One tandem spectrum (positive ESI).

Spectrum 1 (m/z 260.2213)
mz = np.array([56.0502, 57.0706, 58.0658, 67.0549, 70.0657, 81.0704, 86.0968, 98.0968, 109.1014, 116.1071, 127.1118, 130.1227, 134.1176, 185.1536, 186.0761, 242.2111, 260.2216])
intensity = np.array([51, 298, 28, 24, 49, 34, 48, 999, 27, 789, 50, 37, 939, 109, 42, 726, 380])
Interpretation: Ion formula C14H30NO3+; adduct and structure open. Class: Fatty Acyls. Retention 157 s.
Peaks:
  56.0502 = C3H6N+
  57.0706 = C4H9+
  70.0657 = C4H8N+
  86.0968 = C5H12N+
  98.0968 = C6H12N+
  116.1071 = C6H14NO+
  127.1118 = C8H15O+
  134.1176 = C6H16NO2+
  185.1536 = C11H21O2+ (C3H9NO lost)
  242.2111 = C14H28NO2+ (H2O lost)
  260.2216 = C14H30NO3+ (precursor)

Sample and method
Organism or sample type: Golden Syrian hamster
MS platform: Q Exactive Plus
Material: spleen
Treatment: antibiotics
Method: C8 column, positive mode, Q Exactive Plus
Health: uninfected
Project: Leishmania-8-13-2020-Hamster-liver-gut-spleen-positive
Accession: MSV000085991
